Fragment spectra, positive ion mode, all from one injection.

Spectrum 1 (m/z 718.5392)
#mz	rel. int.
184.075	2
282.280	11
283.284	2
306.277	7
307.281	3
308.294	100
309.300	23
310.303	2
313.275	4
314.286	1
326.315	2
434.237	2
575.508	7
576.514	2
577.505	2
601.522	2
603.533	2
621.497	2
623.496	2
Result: Ion formula C39H77NO8P+; adduct and structure open. Likely class: Glycerophospholipids. Retention 9.7 min.
Peaks: 282.280 C18H36NO+ | 308.294 C20H38NO+ | 313.275 C19H37O3+

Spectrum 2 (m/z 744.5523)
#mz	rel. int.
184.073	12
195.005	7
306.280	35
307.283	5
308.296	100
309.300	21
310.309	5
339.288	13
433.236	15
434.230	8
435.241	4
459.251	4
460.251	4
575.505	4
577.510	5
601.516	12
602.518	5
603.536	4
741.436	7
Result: Lipid PE 36:2 (C41H78NO8P, [M+H]+); chains and positions are not fixed. Retention 9.9 min.
Peaks: 184.073 C5H15NO4P+ | 195.005 C5H8O6P+ | 306.280 C20H36NO+ | 308.296 C20H38NO+ | 310.309 C20H40NO+ | 433.236 C21H38O7P+ | 434.230 C20H37NO7P+ | 575.505 C37H67O4+ | 603.536 C39H71O4+

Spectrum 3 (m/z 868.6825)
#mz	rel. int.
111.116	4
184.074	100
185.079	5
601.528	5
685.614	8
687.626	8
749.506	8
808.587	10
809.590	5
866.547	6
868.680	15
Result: [M+H]+ of PC 42:3, C50H94NO8P (rule-based lipid annotation). Retention 10.0 min.
Peaks: 111.116 C8H15+ | 184.074 C5H15NO4P+ | 685.614 C45H81O4+ | 868.680 precursor

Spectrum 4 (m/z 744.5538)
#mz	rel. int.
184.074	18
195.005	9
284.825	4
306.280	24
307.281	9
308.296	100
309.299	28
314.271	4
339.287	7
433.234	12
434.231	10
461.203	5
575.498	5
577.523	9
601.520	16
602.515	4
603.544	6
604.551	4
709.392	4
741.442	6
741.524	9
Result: Lipid PE 36:2 (C41H78NO8P, [M+H]+); chains and positions are not fixed. Retention 10.0 min.
Peaks: 184.074 C5H15NO4P+ | 195.005 C5H8O6P+ | 306.280 C20H36NO+ | 308.296 C20H38NO+ | 433.234 C21H38O7P+ | 434.231 C20H37NO7P+ | 601.520 C39H69O4+ | 602.515 C38H68NO4+

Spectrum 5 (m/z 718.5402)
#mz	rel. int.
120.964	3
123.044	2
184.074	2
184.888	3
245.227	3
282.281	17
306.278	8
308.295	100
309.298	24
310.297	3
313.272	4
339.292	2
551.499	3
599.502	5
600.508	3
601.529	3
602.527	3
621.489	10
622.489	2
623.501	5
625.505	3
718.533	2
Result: Ion formula C39H77NO8P+; adduct and structure open. Likely class: Glycerophospholipids. Retention 10.2 min.
Peaks: 306.278 C20H36NO+ | 308.295 C20H38NO+ | 621.489 C37H68NO4P+• | 623.501 C34H72O7P+ (C5H5NO lost) | 718.533 precursor

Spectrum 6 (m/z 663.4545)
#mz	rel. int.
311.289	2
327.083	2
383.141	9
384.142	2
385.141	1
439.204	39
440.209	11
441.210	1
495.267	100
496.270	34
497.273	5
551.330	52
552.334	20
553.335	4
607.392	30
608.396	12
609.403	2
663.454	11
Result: [M+H]+ of Tris(2,4-di-tert-butylphenyl)phosphate (C42H63O4P); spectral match. CC(C)(C)c1ccc(OP(=O)(Oc2ccc(C(C)(C)C)cc2C(C)(C)C)Oc2ccc(C(C)(C)C)cc2C(C)(C)C)c(C(C)(C)C)c1 Regioisomers cannot be ruled out by MS2. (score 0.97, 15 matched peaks). Retention 11.9 min.
Peaks: 383.141 C22H24O4P+ | 439.204 C26H32O4P+ | 495.267 C30H40O4P+ | 551.330 C34H48O4P+ | 607.392 C38H56O4P+ (C4H8 lost) | 663.454 precursor

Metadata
MS platform: maXis
Run details: blank or medium control
Material: food
Method: C18 RP-UPLC, Bruker maXis Impact QTOF
Extract: ethanol
Dataset: ONR - Human Diet - QTOF
